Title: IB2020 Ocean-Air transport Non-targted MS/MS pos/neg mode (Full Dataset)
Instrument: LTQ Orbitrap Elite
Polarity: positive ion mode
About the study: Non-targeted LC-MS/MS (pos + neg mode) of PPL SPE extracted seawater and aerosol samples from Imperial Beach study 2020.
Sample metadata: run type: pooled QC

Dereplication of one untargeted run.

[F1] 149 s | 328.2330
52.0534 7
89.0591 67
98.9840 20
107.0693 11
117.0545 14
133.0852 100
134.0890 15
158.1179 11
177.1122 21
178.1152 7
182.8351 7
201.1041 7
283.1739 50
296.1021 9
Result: Likely formula C14H30O7 ([M+NH4]+, ion C14H34NO7+). Likely class: Organooxygen compounds. Confidence 0.90.
Ranked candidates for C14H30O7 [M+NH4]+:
0.28 CCOCCOCCOCCOCCOCCOCCO
0.03 CCC(O)COCCOCCOCCOCCOCCO
0.69 none of these

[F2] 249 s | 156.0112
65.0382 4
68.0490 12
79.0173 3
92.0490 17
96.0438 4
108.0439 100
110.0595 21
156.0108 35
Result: Sulfanilic acid, Nc1ccc(S(=O)(=O)O)cc1; C6H7NO3S, [M+H-H2O]+. No standard was run. Likely class: Benzene and substituted derivatives. Confidence 0.98.
Ranked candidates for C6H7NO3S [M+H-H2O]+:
0.98 Sulfanilic acid, Nc1ccc(S(=O)(=O)O)cc1
0.02 none of these

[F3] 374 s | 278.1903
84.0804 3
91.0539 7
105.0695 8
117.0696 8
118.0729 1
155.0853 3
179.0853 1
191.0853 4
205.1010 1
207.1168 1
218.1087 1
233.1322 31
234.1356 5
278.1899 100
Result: Ion formula C20H24N+; adduct and structure open. Likely class: Dibenzocycloheptenes. Confidence 1.00.

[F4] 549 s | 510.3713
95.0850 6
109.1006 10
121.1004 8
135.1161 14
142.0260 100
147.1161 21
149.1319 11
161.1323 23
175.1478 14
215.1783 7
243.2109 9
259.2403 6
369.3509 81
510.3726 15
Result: [M+H]+ of C29H52NO4P; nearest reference CC(C)CCCC(C)C1CCC2C3CC=C4CC(OP(=O)(O)OCCN)CCC4(C)C3CCC12C, or a close isomer.

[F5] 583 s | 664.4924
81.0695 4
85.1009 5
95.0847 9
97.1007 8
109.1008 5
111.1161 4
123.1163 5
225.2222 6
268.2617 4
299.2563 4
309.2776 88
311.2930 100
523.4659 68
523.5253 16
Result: Ion formula C35H71NO8P+; adduct and structure open. Likely class: Glycerophospholipids. Confidence 0.99.

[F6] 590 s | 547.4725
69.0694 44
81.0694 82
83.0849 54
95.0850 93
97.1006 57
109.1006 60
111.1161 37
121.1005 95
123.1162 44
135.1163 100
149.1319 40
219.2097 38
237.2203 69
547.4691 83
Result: Ion formula C35H63O4+; adduct and structure open. Likely class: Glycerolipids. Confidence 0.99.

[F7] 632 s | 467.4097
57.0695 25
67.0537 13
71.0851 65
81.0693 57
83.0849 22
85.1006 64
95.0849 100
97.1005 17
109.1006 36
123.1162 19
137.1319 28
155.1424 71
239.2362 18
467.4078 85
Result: Best ion formula, uncertain: C29H55O4+. Confidence 0.56.

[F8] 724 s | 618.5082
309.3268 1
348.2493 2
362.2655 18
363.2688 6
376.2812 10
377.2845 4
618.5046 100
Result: Likely formula C36H69NO5 ([M+Na]+, ion C36H69NNaO5+). Confidence 0.90.
Ranked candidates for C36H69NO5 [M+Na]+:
0.19 2-(3-hexadecanoyloxyoctadecanoylamino)acetic acid, CCCCCCCCCCCCCCCC(=O)OC(CCCCCCCCCCCCCCC)CC(=O)NCC(=O)O
0.81 none of these

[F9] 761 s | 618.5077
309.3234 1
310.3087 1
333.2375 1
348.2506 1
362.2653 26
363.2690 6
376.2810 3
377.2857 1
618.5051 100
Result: Likely formula C36H69NO5 ([M+Na]+, ion C36H69NNaO5+). Likely class: Carboxylic acids and derivatives. Confidence 0.90.
Ranked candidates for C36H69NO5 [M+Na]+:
0.19 2-(3-hexadecanoyloxyoctadecanoylamino)acetic acid, CCCCCCCCCCCCCCCC(=O)OC(CCCCCCCCCCCCCCC)CC(=O)NCC(=O)O
0.81 none of these

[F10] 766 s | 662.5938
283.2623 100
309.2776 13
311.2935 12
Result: The ion is best explained as C38H80NO7+.

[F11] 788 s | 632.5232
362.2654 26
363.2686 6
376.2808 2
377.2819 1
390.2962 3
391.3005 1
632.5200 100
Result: Likely formula C37H71NO5 ([M+Na]+, ion C37H71NNaO5+). Likely class: Carboxylic acids and derivatives. Confidence 0.91.
Ranked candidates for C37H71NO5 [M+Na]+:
0.46 2-(9-heptadecanoyloxyoctadecanoylamino)acetic acid, CCCCCCCCCCCCCCCCC(=O)OC(CCCCCCCCC)CCCCCCCC(=O)NCC(=O)O
0.04 CC(C)CCCCCCCCCCCCCC(=O)OC(CCCCCCCCCCCCC(C)C)CC(=O)NCC(=O)O (in silico)
0.50 none of these
